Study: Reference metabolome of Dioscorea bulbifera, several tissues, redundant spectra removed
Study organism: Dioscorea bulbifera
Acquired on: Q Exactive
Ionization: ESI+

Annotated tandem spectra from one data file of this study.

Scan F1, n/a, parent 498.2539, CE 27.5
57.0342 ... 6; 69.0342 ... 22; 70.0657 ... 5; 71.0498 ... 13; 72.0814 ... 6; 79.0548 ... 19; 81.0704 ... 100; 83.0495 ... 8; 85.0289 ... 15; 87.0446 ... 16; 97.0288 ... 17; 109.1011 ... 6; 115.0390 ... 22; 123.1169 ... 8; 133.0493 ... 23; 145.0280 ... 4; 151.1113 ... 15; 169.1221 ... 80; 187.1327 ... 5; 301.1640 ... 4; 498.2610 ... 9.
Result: The ion is C21H40NO12+. (p = 1.00).
Assigned peaks: 301.1640 = C15H25O6+; 187.1327 = C10H19O3+; 169.1221 = C10H17O2+; 151.1113 = C10H15O+; 145.0280 = C9H5O2+; 133.0493 = C5H9O4+; 123.1169 = C9H15+; 115.0390 = C5H7O3+; 109.1011 = C8H13+; 97.0288 = C5H5O2+; 87.0446 = C4H7O2+; 85.0289 = C4H5O2+; 83.0495 = C5H7O+; 81.0704 = C6H9+; 79.0548 = C6H7+; 71.0498 = C4H7O+; 69.0342 = C4H5O+; 57.0342 = C3H5O+

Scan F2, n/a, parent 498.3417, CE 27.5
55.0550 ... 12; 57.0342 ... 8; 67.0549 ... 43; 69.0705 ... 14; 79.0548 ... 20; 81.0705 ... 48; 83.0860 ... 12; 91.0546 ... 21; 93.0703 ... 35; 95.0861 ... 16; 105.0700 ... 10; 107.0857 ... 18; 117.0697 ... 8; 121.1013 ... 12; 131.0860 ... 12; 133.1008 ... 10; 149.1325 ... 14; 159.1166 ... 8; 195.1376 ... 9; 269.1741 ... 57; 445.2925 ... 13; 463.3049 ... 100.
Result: Ion C27H48NO7+, likely [M+NH4]+ of C27H44O7; structure open. (p = 0.99).
Assigned peaks: 463.3049 = C27H43O6+ (H2O + NH3 lost); 269.1741 = C15H25O4+; 195.1376 = C12H19O2+; 159.1166 = C12H15+; 149.1325 = C11H17+; 133.1008 = C10H13+; 131.0860 = C10H11+; 121.1013 = C9H13+; 117.0697 = C9H9+; 107.0857 = C8H11+; 105.0700 = C8H9+; 95.0861 = C7H11+; 93.0703 = C7H9+; 91.0546 = C7H7+; 83.0860 = C6H11+; 81.0705 = C6H9+; 79.0548 = C6H7+; 69.0705 = C5H9+; 67.0549 = C5H7+; 57.0342 = C3H5O+; 55.0550 = C4H7+

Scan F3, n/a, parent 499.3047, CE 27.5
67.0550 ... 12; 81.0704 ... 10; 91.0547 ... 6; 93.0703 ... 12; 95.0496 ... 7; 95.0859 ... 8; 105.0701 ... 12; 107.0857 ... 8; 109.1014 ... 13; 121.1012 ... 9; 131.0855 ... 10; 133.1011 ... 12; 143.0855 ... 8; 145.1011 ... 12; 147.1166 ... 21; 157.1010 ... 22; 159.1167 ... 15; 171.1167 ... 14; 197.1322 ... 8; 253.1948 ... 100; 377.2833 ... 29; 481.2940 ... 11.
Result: The ion is C30H43O6+. (p = 0.99).
Assigned peaks: 481.2940 = C30H41O5+ (H2O lost); 377.2833 = C27H37O+; 253.1948 = C19H25+; 197.1322 = C15H17+; 171.1167 = C13H15+; 159.1167 = C12H15+; 157.1010 = C12H13+; 147.1166 = C11H15+; 145.1011 = C11H13+; 143.0855 = C11H11+; 133.1011 = C10H13+; 131.0855 = C10H11+; 121.1012 = C9H13+; 109.1014 = C8H13+; 107.0857 = C8H11+; 105.0701 = C8H9+; 95.0859 = C7H11+; 95.0496 = C6H7O+; 93.0703 = C7H9+; 91.0547 = C7H7+; 81.0704 = C6H9+; 67.0550 = C5H7+
